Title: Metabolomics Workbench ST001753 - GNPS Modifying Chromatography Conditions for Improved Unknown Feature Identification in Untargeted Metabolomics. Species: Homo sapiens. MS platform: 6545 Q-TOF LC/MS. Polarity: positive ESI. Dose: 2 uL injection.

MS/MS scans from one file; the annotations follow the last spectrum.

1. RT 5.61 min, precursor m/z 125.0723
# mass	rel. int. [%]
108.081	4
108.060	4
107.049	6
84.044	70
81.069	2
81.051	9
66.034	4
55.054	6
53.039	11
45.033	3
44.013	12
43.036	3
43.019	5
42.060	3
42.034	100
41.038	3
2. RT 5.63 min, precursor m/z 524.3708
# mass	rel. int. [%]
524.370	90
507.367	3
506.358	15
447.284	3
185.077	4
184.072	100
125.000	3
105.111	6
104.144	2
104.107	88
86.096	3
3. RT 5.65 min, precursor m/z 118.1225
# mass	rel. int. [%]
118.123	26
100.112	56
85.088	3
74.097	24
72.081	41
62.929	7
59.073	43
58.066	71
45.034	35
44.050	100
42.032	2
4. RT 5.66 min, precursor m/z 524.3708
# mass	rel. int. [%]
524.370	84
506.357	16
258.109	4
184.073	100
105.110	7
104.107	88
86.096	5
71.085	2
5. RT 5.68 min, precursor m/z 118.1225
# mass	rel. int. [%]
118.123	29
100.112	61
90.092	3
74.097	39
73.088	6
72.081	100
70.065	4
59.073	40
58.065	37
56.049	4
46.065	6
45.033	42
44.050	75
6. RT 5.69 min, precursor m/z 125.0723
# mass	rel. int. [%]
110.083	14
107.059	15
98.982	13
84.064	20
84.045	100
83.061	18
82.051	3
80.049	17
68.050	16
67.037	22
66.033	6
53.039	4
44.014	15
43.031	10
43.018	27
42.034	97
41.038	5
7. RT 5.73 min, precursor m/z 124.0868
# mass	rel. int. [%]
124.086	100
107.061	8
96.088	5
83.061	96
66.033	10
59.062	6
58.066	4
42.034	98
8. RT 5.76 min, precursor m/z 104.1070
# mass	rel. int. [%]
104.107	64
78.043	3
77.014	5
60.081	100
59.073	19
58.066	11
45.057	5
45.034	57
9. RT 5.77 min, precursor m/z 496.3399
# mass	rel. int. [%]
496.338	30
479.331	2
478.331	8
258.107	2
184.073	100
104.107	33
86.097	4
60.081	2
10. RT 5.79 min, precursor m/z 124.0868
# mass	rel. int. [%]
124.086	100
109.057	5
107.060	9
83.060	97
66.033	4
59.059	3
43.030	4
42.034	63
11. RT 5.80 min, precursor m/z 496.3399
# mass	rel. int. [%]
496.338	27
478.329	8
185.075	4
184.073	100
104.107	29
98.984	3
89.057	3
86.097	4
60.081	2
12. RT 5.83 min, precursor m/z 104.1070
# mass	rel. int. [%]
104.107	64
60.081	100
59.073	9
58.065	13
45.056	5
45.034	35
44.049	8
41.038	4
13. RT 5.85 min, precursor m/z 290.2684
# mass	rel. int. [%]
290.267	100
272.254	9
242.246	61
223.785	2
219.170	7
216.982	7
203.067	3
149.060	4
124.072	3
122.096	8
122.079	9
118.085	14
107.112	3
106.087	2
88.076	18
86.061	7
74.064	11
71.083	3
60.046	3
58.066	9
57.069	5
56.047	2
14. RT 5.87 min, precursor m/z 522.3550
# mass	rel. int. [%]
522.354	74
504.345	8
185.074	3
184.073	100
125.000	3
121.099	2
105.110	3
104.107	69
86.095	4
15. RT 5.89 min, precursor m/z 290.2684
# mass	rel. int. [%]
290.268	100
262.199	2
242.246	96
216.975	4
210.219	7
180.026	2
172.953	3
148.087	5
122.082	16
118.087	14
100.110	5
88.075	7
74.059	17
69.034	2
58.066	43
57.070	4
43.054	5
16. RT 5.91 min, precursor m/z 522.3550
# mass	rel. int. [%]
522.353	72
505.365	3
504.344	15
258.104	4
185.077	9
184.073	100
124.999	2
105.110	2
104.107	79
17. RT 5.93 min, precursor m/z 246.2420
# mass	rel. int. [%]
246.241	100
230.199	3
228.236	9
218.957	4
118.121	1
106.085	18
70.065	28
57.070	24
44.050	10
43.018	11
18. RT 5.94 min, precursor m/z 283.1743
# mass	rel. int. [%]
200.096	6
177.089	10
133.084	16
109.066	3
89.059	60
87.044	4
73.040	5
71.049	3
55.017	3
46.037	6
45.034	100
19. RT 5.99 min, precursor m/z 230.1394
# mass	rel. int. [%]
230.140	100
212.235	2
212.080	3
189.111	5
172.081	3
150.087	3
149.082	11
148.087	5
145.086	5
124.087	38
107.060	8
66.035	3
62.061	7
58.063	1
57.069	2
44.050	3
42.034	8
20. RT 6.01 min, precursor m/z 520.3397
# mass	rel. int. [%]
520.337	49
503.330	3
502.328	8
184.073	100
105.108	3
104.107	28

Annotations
1 (125.0723): Ion formula C6H9N2O+; adduct and structure open.
Peaks:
42.034 C2H4N+ (loss of C4H5NO)
44.013 CH2NO+ (loss of C5H7N)
53.039 C4H5+ (loss of C2H4N2O)
55.054 C4H7+ (loss of C2H2N2O)
66.034 C4H4N+ (loss of C2H5NO)
84.044 C4H6NO+ (loss of C2H3N)
2 (524.3708): LPC 18:0, C26H54NO7P, [M+H]+; lysophosphatidylcholine by its class-specific fragments.
Peaks:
104.107 C5H14NO+
184.072 C5H15NO4P+
506.358 C26H53NO6P+ (loss of H2O)
524.370 C26H55NO7P+ precursor
3 (118.1225): Level 2: N,N-Diethylethanolamine | C6H15NO | [M+H]+ | C(CO)N(CC)CC.
Peaks:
44.050 C2H6N+ (loss of C4H10O)
45.034 C2H5O+ (loss of C4H11N)
58.066 C3H8N+ (loss of C3H8O)
72.081 C4H10N+ (loss of C2H6O)
74.097 C4H12N+ (loss of C2H4O)
100.112 C6H14N+ (loss of H2O)
118.123 C6H16NO+ precursor
4 (524.3708): Lipid: LPC 18:0 (C26H54NO7P, [M+H]+).
Peaks:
86.096 C5H12N+
104.107 C5H14NO+
184.073 C5H15NO4P+
258.109 C8H21NO6P+
506.357 C26H53NO6P+ (loss of H2O)
524.370 C26H55NO7P+ precursor
5 (118.1225): Neutral formula C6H15NO ([M+H]+); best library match N,N-Diethylethanolamine, SMILES CCN(CC)CCO. Compound class: Organic nitrogen compounds > Organonitrogen compounds.
Peaks:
44.050 C2H6N+ (loss of C4H10O)
45.033 C2H5O+ (loss of C4H11N)
46.065 C2H8N+ (loss of C4H8O)
56.049 C3H6N+ (loss of C3H10O)
58.065 C3H8N+ (loss of C3H8O)
70.065 C4H8N+ (loss of C2H8O)
72.081 C4H10N+ (loss of C2H6O)
74.097 C4H12N+ (loss of C2H4O)
100.112 C6H14N+ (loss of H2O)
118.123 C6H16NO+ precursor
6 (125.0723): Ion formula C6H9N2O+; adduct and structure open.
Peaks:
41.038 C3H5+ (loss of C3H4N2O)
42.034 C2H4N+ (loss of C4H5NO)
43.018 C2H3O+ (loss of C4H6N2)
44.014 CH2NO+ (loss of C5H7N)
66.033 C4H4N+ (loss of C2H5NO)
68.050 C4H6N+ (loss of C2H3NO)
80.049 C5H6N+ (loss of CH3NO)
83.061 C4H7N2+ (loss of C2H2O)
84.045 C4H6NO+ (loss of C2H3N)
7 (124.0868): Ion formula C6H10N3+; adduct and structure open.
Peaks:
42.034 C2H4N+ (loss of C4H6N2)
66.033 C4H4N+ (loss of C2H6N2)
83.061 C4H7N2+ (loss of C2H3N)
124.086 C6H10N3+ precursor
8 (104.1070): Level 2: Choline | C5H14NO | [M]+ | C[N+](C)(C)CCO. Compound class: Organic nitrogen compounds > Organonitrogen compounds. Co-elutes with 9, which gives this ion as a fragment: possibly formed in the source.
Peaks:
45.034 C2H5O+ (loss of C3H9N)
58.066 C3H8N+ dimethyliminium
60.081 C3H10N+ protonated trimethylamine
104.107 C5H14NO+ precursor
9 (496.3399): Level 3: LPC 16:0 | C24H50NO7P | [M+H]+. The spectrum gives chain length, not branching or attachment site.
Peaks:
86.097 C5H12N+
104.107 C5H14NO+
184.073 C5H15NO4P+
496.338 C24H51NO7P+ precursor
10 (124.0868): Ion formula C6H10N3+; adduct and structure open.
Peaks:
42.034 C2H4N+ (loss of C4H6N2)
83.060 C4H7N2+ (loss of C2H3N)
107.060 C6H7N2+ (loss of NH3)
124.086 C6H10N3+ precursor
11 (496.3399): Lipid: LPC 16:0 (C24H50NO7P, [M+H]+).
Peaks:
86.097 C5H12N+
104.107 C5H14NO+
184.073 C5H15NO4P+
478.329 C24H49NO6P+ (loss of H2O)
496.338 C24H51NO7P+ precursor
12 (104.1070): Choline, C5H14NO, [M]+, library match (level 2). SMILES C[N+](C)(C)CCO Possibly an in-source product of 9.
Peaks:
44.049 C2H6N+ (loss of C3H8O)
45.034 C2H5O+ (loss of C3H9N)
58.065 C3H8N+ dimethyliminium
60.081 C3H10N+ protonated trimethylamine
104.107 C5H14NO+ precursor
13 (290.2684): Ion formula C16H36NO3+; adduct and structure open. Likely class: Organonitrogen compounds.
Peaks:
57.069 C4H9+
58.066 C3H8N+
86.061 C4H8NO+
88.076 C4H10NO+
118.085 C5H12NO2+
122.096 C8H12N+
242.246 C15H32NO+ (loss of CH4O2)
290.267 C16H36NO3+ precursor
Structure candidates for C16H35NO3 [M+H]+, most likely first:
N,N-bis(2-hydroxyethyl)dodecan-1-amine oxide, CCCCCCCCCCCC[N+]([O-])(CCO)CCO 0.52
none of these 0.48
14 (522.3550): Level 3: LPC 18:1 | C26H52NO7P | [M+H]+.
Peaks:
104.107 C5H14NO+
184.073 C5H15NO4P+
504.345 C26H51NO6P+ (loss of H2O)
522.354 C26H53NO7P+ precursor
15 (290.2684): Ion formula C16H36NO3+; adduct and structure open. Likely class: Organonitrogen compounds.
Peaks:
43.054 C3H7+
58.066 C3H8N+
74.059 C3H8NO+
88.075 C4H10NO+
118.087 C5H12NO2+
242.246 C15H32NO+ (loss of CH4O2)
290.268 C16H36NO3+ precursor
16 (522.3550): Lipid: LPC 18:1 (C26H52NO7P, [M+H]+).
Peaks:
104.107 C5H14NO+
184.073 C5H15NO4P+
504.344 C26H51NO6P+ (loss of H2O)
522.353 C26H53NO7P+ precursor
17 (246.2420): Likely formula C14H31NO2 ([M+H]+, ion C14H32NO2+).
Peaks:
43.018 C2H3O+
44.050 C2H6N+
57.070 C4H9+
70.065 C4H8N+
106.085 C4H12NO2+
246.241 C14H32NO2+ precursor
Structure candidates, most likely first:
2-[decyl(2-hydroxyethyl)amino]ethanol, CCCCCCCCCCN(CCO)CCO as [M+H]+ 0.31
Myristic acid, CCCCCCCCCCCCCC(=O)O as [M+NH4]+ 0.10
Methyl tridecanoate, CCCCCCCCCCCCC(=O)OC as [M+NH4]+ 0.03
none of these 0.56
18 (283.1743): [M+H]+ of C12H26O7: Hexaethylene glycol, OCCOCCOCCOCCOCCOCCO, or an isomer much like it. Likely class: Organooxygen compounds.
Peaks:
45.034 C2H5O+
87.044 C4H7O2+
89.059 C4H9O2+
Structure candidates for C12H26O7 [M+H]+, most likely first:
Hexaethylene glycol, OCCOCCOCCOCCOCCOCCO 0.47
none of these 0.53
19 (230.1394): Ion formula C12H16N5+; adduct and structure open. Likely class: Diazines.
Peaks:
42.034 C2H4N+
44.050 C2H6N+
57.069 C4H9+
107.060 C6H7N2+
124.087 C6H10N3+
148.087 C8H10N3+ (loss of C4H6N2)
149.082 C7H9N4+ (loss of C5H7N)
230.140 C12H16N5+ precursor
20 (520.3397): Fragments are those of a lysophosphatidylcholine. Mass fits LPC 18:2, C26H50NO7P, as [M+H]+. Double-bond position and branching are not determined.
Peaks:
104.107 C5H14NO+
184.073 C5H15NO4P+
502.328 C26H49NO6P+ (loss of H2O)
520.337 C26H51NO7P+ precursor
